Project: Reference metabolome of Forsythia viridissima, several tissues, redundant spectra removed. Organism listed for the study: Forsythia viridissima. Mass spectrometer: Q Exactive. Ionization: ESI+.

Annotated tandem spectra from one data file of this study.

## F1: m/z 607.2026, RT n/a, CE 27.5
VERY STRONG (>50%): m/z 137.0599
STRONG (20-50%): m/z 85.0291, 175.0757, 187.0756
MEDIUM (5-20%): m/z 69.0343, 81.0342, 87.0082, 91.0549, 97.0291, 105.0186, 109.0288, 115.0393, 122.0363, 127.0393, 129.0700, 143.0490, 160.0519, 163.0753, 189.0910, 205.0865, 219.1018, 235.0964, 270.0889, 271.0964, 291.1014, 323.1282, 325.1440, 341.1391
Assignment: Fragments: 187.0756 C12H11O2+, 175.0757 C11H11O2+, 137.0599 C8H9O2+, 127.0393 C6H7O3+, 97.0291 C5H5O2+, 85.0291 C4H5O2+. Ion C29H35O14+, likely [M+H]+ of C29H34O14; structure open. Estimated probability 0.93.
Chance of each structure for C29H34O14 [M+H]+: 15% COc1cc(C2OCC3C(c4ccc(OC5OC(COC(=O)CC(=O)O)C(O)C(O)C5O)c(OC)c4)OCC23)ccc1O (in silico) | 85% none of these

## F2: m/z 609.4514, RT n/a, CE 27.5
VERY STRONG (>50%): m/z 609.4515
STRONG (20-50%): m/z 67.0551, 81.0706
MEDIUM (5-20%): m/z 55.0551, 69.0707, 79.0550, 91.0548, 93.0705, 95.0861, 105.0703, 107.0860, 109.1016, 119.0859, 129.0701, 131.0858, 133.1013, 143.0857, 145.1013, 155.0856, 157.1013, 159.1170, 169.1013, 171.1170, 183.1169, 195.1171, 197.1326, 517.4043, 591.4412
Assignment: Fragments: 81.0706 C6H9+, 67.0551 C5H7+. Ion formula C39H61O5+; adduct and structure open. Estimated probability 0.95.

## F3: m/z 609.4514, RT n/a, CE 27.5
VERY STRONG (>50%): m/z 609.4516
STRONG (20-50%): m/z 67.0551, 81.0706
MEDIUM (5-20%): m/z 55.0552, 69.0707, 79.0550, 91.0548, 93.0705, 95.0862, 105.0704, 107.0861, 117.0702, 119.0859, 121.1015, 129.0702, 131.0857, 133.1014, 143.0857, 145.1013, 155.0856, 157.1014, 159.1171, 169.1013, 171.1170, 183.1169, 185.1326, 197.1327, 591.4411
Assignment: Peaks explained: 81.0706 C6H9+, 67.0551 C5H7+. Ion formula C39H61O5+; adduct and structure open. Estimated probability 0.95.

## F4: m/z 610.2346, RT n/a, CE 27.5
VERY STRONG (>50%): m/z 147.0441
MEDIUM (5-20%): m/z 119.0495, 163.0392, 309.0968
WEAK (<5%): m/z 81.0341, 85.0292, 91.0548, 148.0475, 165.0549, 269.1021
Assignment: Assigned ions: 309.0968 C15H17O7+, 147.0441 C9H7O2+, 119.0495 C8H7O+. Ion C25H40NO16+, likely [M+NH4]+ of C25H36O16; structure open. Estimated probability 0.98.
Chance of each structure for C25H36O16 [M+NH4]+: 9% O=C(C=Cc1ccc(O)cc1)OCC1OC(OCC(O)C(O)COC2OC(CO)C(O)C(O)C2O)C(O)C(O)C1O (in silico) | 3% O=C(C=Cc1ccc(O)cc1)OCC1OC(OC(COC2OC(CO)C(O)C(O)C2O)C(O)CO)C(O)C(O)C1O (in silico) | 3% O=C(C=Cc1ccc(O)cc1)OCC1OC(OCC(O)C(O)CO)C(O)C(OC2OC(CO)C(O)C(O)C2O)C1O (in silico) | 85% none of these

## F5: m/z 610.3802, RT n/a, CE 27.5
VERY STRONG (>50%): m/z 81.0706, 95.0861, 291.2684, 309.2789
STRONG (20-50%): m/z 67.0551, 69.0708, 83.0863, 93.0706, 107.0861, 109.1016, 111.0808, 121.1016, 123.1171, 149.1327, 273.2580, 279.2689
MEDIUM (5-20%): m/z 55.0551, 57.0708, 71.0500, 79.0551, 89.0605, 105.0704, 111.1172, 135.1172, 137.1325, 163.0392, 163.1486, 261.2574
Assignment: Assigned ions: 309.2789 C20H37O2+, 291.2684 C20H35O+, 109.1016 C8H13+, 95.0861 C7H11+, 81.0706 C6H9+, 69.0708 C5H9+. Ion C29H56NO12+, likely [M+NH4]+ of C29H52O12; structure open. Estimated probability 0.94.
